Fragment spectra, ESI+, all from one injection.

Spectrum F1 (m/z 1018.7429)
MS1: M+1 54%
- {659.602, 100} C43H79O4+
- {397.372, 90}
- {337.272, 88} C21H37O3+
- {397.356, 80}
- {660.601, 55}
- {398.370, 36}
- {338.280, 26}
- {137.124, 24}
- {659.553, 23}
- {263.237, 21} C18H31O+
- {400.135, 16}
- {677.612, 16} C43H81O5+
- {660.630, 14} C43H82NO3+
- {415.345, 12}
- {678.604, 9} C42H80NO5+
- {661.601, 6} C39H81O7+
- {263.225, 6}
- {324.337, 5}
- {127.038, 5} C6H7O3+
- {399.379, 5}
- {839.660, 4}
- {337.226, 4}
- {245.217, 4}
- {245.228, 4}
- {145.049, 4}
- {139.118, 4}
- {145.058, 3}
- {135.119, 3}
Level 4: C55H104NO15+. Elutes at 5.3 min. CE 20.

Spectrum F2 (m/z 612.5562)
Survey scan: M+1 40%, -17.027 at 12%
- {339.286, 100} C21H39O3+
- {577.518, 59} C37H69O4+ (H2O + NH3 lost)
- {313.276, 55}
- {313.259, 24}
- {314.274, 16}
- {578.520, 15}
- {340.284, 15} C20H38NO3+
- {109.102, 8} C8H13+
- {579.515, 7}
- {579.489, 6}
- {578.541, 5}
- {340.307, 5}
- {578.498, 5}
- {107.087, 4}
- {137.134, 4}
- {121.102, 4}
- {113.095, 3}
Composition C37H74NO5+; not identified further. Class: Glycerolipids. Confidence 1.00. Elutes at 5.4 min. CE 20.

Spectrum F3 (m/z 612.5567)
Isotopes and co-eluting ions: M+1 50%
- {313.272, 100} C19H37O3+
- {577.520, 91} C37H69O4+ (H2O + NH3 lost)
- {577.471, 57}
- {339.287, 46} C21H39O3+
- {314.279, 19}
- {578.541, 13}
- {578.502, 13}
- {151.106, 10}
- {112.994, 9}
- {121.101, 8} C9H13+
- {315.177, 7}
- {389.298, 7}
- {315.283, 5}
- {125.132, 5} C9H17+
- {135.116, 5} C10H15+
- {169.197, 4}
- {109.106, 4}
- {239.244, 4}
- {257.250, 4}
- {315.245, 4}
- {147.114, 3}
- {580.526, 3}
- {205.201, 3}
- {157.108, 3}
- {205.123, 3}
Fragments are those of a diacylglycerol. Mass fits DG 16:0_18:1, C37H70O5, as [M+NH4]+. Elutes at 5.4 min. CE 20.

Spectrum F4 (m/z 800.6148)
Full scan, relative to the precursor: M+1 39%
- {659.595, 100} C43H79O4+ (C2H8NO4P lost)
- {660.594, 40} C42H78NO4+ (C3H9O4P lost)
- {660.619, 11}
- {661.615, 8} C43H81O4+ (C2H6NO4P lost)
- {661.589, 5} C39H82O5P+ (C6H5NO3 lost)
- {659.988, 4}
PE 40:2, C45H86NO8P, [M+H]+; phosphatidylethanolamine by its class-specific fragments. Elutes at 5.5 min. CE 20.

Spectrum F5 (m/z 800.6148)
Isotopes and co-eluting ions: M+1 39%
- {659.594, 100} C43H79O4+ (C2H8NO4P lost)
- {660.599, 59}
- {661.600, 7}
- {660.654, 3}
- {176.150, 3}
Level 3: PE 40:2 | C45H86NO8P | [M+H]+. Elutes at 5.5 min. CE 20.

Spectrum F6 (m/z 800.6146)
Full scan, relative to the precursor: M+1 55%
- {659.596, 100} C43H79O4+ (C2H8NO4P lost)
- {660.602, 49}
- {661.596, 9}
Fragments are those of a phosphatidylethanolamine. Mass fits PE 40:2, C45H86NO8P, as [M+H]+. Elutes at 5.6 min. CE 20.

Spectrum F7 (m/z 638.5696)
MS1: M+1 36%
- {337.274, 100} C21H37O3+
- {341.309, 96}
- {603.533, 79} C39H71O4+ (H2O + NH3 lost)
- {604.532, 23} C38H70NO4+ (CH6O lost)
- {338.273, 18} C20H36NO3+
- {342.304, 15} C20H40NO3+
- {121.103, 11}
- {620.560, 11} C39H74NO4+ (H2O lost)
- {342.317, 8} C24H40N+
- {605.552, 8}
- {604.562, 7}
- {111.120, 6}
- {263.230, 6}
- {339.291, 5} C21H39O3+
- {126.103, 5}
- {300.291, 5} C18H38NO2+
- {339.275, 5}
- {264.242, 4}
- {623.603, 3}
- {263.242, 3}
Composition C39H76NO5+; not identified further. Class: Glycerolipids. Confidence 1.00. Elutes at 5.6 min. CE 20.

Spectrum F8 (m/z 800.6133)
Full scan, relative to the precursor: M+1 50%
- {659.597, 100} C43H79O4+ (C2H8NO4P lost)
- {660.602, 49}
- {800.614, 10} C45H87NO8P+ (precursor)
- {109.101, 10} C8H13+
- {161.124, 10}
- {661.602, 9}
Level 3: PE 40:2 | C45H86NO8P | [M+H]+. Elutes at 5.6 min. CE 20.

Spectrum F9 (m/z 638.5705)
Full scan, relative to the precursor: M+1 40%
- {341.309, 100}
- {603.557, 64}
- {337.280, 55}
- {622.618, 46}
- {342.300, 37} C20H40NO3+
- {603.528, 34} C39H71O4+ (H2O + NH3 lost)
- {604.525, 19} C38H70NO4+ (CH6O lost)
- {300.304, 18}
- {338.280, 18}
- {604.550, 17}
- {282.285, 12}
- {623.592, 9}
- {264.274, 8}
- {300.282, 8}
- {109.100, 8} C8H13+
- {605.550, 8}
- {339.299, 7}
- {119.085, 6} C9H11+
- {162.137, 6}
- {604.621, 6}
- {604.595, 6}
- {123.124, 6}
- {283.288, 6}
- {245.218, 6}
- {606.554, 5}
- {245.237, 5}
- {622.566, 5}
- {600.081, 5}
Composition C39H76NO5+; not identified further. Class: Glycerolipids. Confidence 0.98. Elutes at 5.6 min. CE 20.

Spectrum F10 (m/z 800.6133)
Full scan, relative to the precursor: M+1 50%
- {659.594, 100} C43H79O4+ (C2H8NO4P lost)
- {660.597, 42}
- {660.632, 7} C43H82NO3+ (C2H5O5P lost)
- {661.615, 6} C43H81O4+ (C2H6NO4P lost)
- {800.616, 4} C45H87NO8P+ (precursor)
- {173.022, 4}
Lipid: PE 40:2 (C45H86NO8P, [M+H]+). Elutes at 5.6 min. CE 20.

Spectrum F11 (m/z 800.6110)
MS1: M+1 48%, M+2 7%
- {659.588, 100}
- {660.598, 43}
- {661.605, 14}
- {661.569, 13}
- {800.620, 7} C45H87NO8P+ (precursor)
- {306.279, 7} C20H36NO+
- {672.956, 5}
- {674.590, 4}
- {305.330, 3}
Composition C45H87NO8P+; not identified further. Class: Glycerophospholipids. Confidence 1.00. Elutes at 5.6 min. CE 20.

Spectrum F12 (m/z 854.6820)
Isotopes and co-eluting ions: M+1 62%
- {397.381, 100} C29H49+
- {395.367, 36} C29H47+
- {398.384, 30}
- {396.373, 10}
- {147.116, 9} C11H15+
- {135.119, 8} C10H15+
- {149.133, 8} C11H17+
- {109.104, 8}
- {161.135, 8}
- {175.151, 7}
- {161.126, 7}
- {297.256, 7} C22H33+
- {854.685, 6} C53H92NO7+ (precursor)
- {407.274, 6} C31H35+
- {257.226, 6} C19H29+
- {203.180, 5} C15H23+
- {285.257, 5} C21H33+
- {215.181, 5} C16H23+
- {159.118, 4} C12H15+
- {396.346, 4} C24H46NO3+
- {405.256, 4} C31H33+
- {399.388, 4}
- {229.189, 4}
- {121.102, 4}
- {261.256, 3}
- {389.276, 3}
C53H92NO7+; most likely C53H88O7 as [M+NH4]+. No structure assigned. Class: Steroids and steroid derivatives. Confidence 0.91. Elutes at 5.6 min. CE 20.
Ranked candidates for C53H88O7 [M+NH4]+: CCCCCC=CCC=CCC=CCCCCC(=O)OCC1OC(OC2CCC3(C)C(=CCC4C3CCC3(C)C(C(C)CCC(CC)C(C)C)CCC43)C2)C(O)C(O)C1O (in silico): 0.15; something else: 0.85

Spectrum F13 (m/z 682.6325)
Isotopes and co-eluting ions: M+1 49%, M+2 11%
- {664.619, 100} C42H82NO4+ (H2O lost)
- {665.628, 39}
- {682.632, 36} C42H84NO5+ (precursor)
- {280.262, 35} C18H34NO+
- {262.255, 34} C18H32N+
- {646.616, 18} C42H80NO3+ (2 H2O lost)
- {298.273, 11} C18H36NO2+
- {263.242, 10}
- {666.613, 10}
- {647.608, 9}
- {246.242, 8} C14H32NO2+
- {263.259, 7}
- {119.088, 6}
- {281.268, 5}
- {384.393, 5}
- {250.248, 5}
- {666.646, 5}
- {109.098, 4}
- {628.607, 4} C42H78NO2+ (3 H2O lost)
- {133.102, 4}
- {646.585, 4}
- {135.117, 3}
- {250.263, 3}
- {264.242, 3}
- {245.226, 3}
C42H84NO5+; most likely C42H83NO5 as [M+H]+. No structure assigned. Class: Sphingolipids. Confidence 0.96. Elutes at 5.6 min. CE 20.

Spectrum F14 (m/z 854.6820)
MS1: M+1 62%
- {397.383, 100} C29H49+
- {395.368, 39} C29H47+
- {398.385, 22}
- {396.369, 11}
- {147.117, 10} C11H15+
- {161.135, 9}
- {149.133, 6} C11H17+
- {135.118, 6} C10H15+
- {243.213, 6} C18H27+
- {159.116, 5} C12H15+
- {201.169, 5}
- {175.151, 4}
- {109.102, 4} C8H13+
- {399.392, 4}
- {203.181, 4}
- {257.238, 3}
- {407.280, 3}
- {389.269, 3}
C53H92NO7+; most likely C53H88O7 as [M+NH4]+. No structure assigned. Class: Steroids and steroid derivatives. Confidence 0.92. Elutes at 5.6 min. CE 20.
Ranked candidates for C53H88O7 [M+NH4]+: CCCCCC=CCC=CCC=CCCCCC(=O)OCC1OC(OC2CCC3(C)C(=CCC4C3CCC3(C)C(C(C)CCC(CC)C(C)C)CCC43)C2)C(O)C(O)C1O (in silico): 0.15; something else: 0.85

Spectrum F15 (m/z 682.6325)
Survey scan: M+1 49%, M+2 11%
- {664.620, 100} C42H82NO4+ (H2O lost)
- {665.623, 56}
- {262.255, 43} C18H32N+
- {682.634, 39} C42H84NO5+ (precursor)
- {280.263, 35} C18H34NO+
- {646.601, 26}
- {298.271, 19} C18H36NO2+
- {263.255, 13}
- {646.629, 10}
- {263.238, 9} C18H31O+
- {647.622, 7}
- {666.626, 6}
- {316.286, 6} C18H38NO3+
- {119.087, 5} C9H11+
- {250.255, 5} C17H32N+
- {133.102, 5} C10H13+
- {628.610, 4} C42H78NO2+ (3 H2O lost)
- {281.272, 4}
- {384.388, 4} C24H50NO2+
- {299.276, 4}
- {281.258, 4}
- {245.224, 4}
- {385.360, 4}
- {147.117, 3}
C42H84NO5+; most likely C42H83NO5 as [M+H]+. No structure assigned. Class: Sphingolipids. Confidence 0.96. Elutes at 5.6 min. CE 20.

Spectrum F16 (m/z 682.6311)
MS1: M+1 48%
- {664.623, 100} C42H82NO4+ (H2O lost)
- {665.627, 44}
- {262.253, 41} C18H32N+
- {280.265, 40} C18H34NO+
- {682.632, 36} C42H84NO5+ (precursor)
- {646.613, 16} C42H80NO3+ (2 H2O lost)
- {298.275, 14} C18H36NO2+
- {666.621, 9}
- {647.621, 8}
- {281.269, 8}
- {263.235, 7} C18H31O+
- {263.254, 7}
- {245.224, 6} C18H29+
- {299.273, 5} C22H35+
- {384.381, 5} C24H50NO2+
- {119.084, 4}
- {298.261, 4}
- {250.255, 4}
- {109.102, 4}
- {628.597, 3}
- {133.102, 3}
C42H84NO5+; most likely C42H83NO5 as [M+H]+. No structure assigned. Class: Sphingolipids. Confidence 0.99. Elutes at 5.7 min. CE 20.

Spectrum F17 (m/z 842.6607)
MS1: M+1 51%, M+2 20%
- {184.076, 100} C12H10NO+
- {842.664, 34} C48H93NO8P+ (precursor)
- {185.079, 8}
[M+H]+ of PC 40:2, C48H92NO8P (rule-based lipid annotation). Elutes at 5.7 min. CE 20.

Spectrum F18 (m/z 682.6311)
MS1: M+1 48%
- {664.623, 100} C42H82NO4+ (H2O lost)
- {665.624, 52}
- {262.254, 41} C18H32N+
- {682.632, 40} C42H84NO5+ (precursor)
- {280.262, 38} C18H34NO+
- {646.615, 17} C42H80NO3+ (2 H2O lost)
- {298.273, 17} C18H36NO2+
- {281.264, 9}
- {263.241, 9}
- {384.384, 9} C24H50NO2+
- {666.619, 7}
- {647.610, 6}
- {666.650, 6}
- {245.228, 6} C18H29+
- {263.260, 5}
- {133.102, 3}
- {119.087, 3}
- {426.395, 3}
- {109.101, 3}
- {121.100, 3}
C42H84NO5+; most likely C42H83NO5 as [M+H]+. No structure assigned. Class: Sphingolipids. Confidence 0.98. Elutes at 5.7 min. CE 20.

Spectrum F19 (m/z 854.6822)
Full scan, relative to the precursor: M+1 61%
- {397.382, 100} C29H49+
- {395.370, 35} C29H47+
- {398.388, 27}
- {147.118, 11} C11H15+
- {135.120, 10}
- {396.374, 10}
- {149.134, 6} C11H17+
- {297.257, 6} C22H33+
- {243.213, 6} C18H27+
- {161.140, 5}
- {161.131, 5} C12H17+
- {175.145, 4}
- {189.166, 4} C14H21+
- {175.154, 4}
- {399.381, 4}
- {229.196, 4}
- {184.077, 4}
- {109.102, 3}
- {257.226, 3}
- {201.168, 3}
- {162.138, 3}
C53H92NO7+; most likely C53H88O7 as [M+NH4]+. No structure assigned. Class: Steroids and steroid derivatives. Confidence 0.91. Elutes at 5.7 min. CE 20.
Ranked candidates for C53H88O7 [M+NH4]+: CCCCCC=CCC=CCC=CCCCCC(=O)OCC1OC(OC2CCC3(C)C(=CCC4C3CCC3(C)C(C(C)CCC(CC)C(C)C)CCC43)C2)C(O)C(O)C1O (in silico): 0.15; something else: 0.85

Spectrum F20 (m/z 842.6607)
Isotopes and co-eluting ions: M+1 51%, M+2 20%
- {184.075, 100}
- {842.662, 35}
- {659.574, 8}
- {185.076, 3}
phosphatidylcholine; PC 40:2; C48H92NO8P; [M+H]+. Elutes at 5.7 min. CE 20.

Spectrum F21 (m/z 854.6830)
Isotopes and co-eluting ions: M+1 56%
- {397.382, 100} C29H49+
- {395.368, 38} C29H47+
- {398.387, 28}
- {147.116, 11} C11H15+
- {161.136, 7}
- {396.391, 7}
- {243.213, 6} C18H27+
- {407.277, 6}
- {229.194, 5} C17H25+
- {149.136, 5}
- {257.222, 5}
- {175.151, 5}
- {299.277, 4}
- {305.255, 4}
- {396.357, 4}
- {315.308, 4}
- {135.120, 4}
- {107.081, 3}
- {203.182, 3}
- {189.161, 3}
- {163.859, 3}
- {109.102, 3}
C53H92NO7+; most likely C53H88O7 as [M+NH4]+. No structure assigned. Class: Steroids and steroid derivatives. Confidence 0.92. Elutes at 5.7 min. CE 20.
Ranked candidates for C53H88O7 [M+NH4]+: CCCCCC=CCC=CCC=CCCCCC(=O)OCC1OC(OC2CCC3(C)C(=CCC4C3CCC3(C)C(C(C)CCC(CC)C(C)C)CCC43)C2)C(O)C(O)C1O (in silico): 0.15; something else: 0.85

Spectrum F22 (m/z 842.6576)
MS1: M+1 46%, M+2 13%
- {184.075, 100}
- {659.600, 5} C43H79O4+ (C5H14NO4P lost)
- {680.637, 5} C46H82NO2+ (C2H11O6P lost)
C48H93NO8P+; most likely C48H92NO8P as [M+H]+. No structure assigned. Class: Glycerophospholipids. Confidence 0.99. Elutes at 5.7 min. CE 20.

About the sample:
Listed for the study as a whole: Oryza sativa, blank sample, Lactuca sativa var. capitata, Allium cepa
Acquired on: Waters Xevo G2 Q-Tof
Sample metadata: cultivar: Early income; tissue: leaf, stem; growth med: soil (Bonsol II, promix and vermiculite); organism: Lactuca sativa var. capitata
Dataset: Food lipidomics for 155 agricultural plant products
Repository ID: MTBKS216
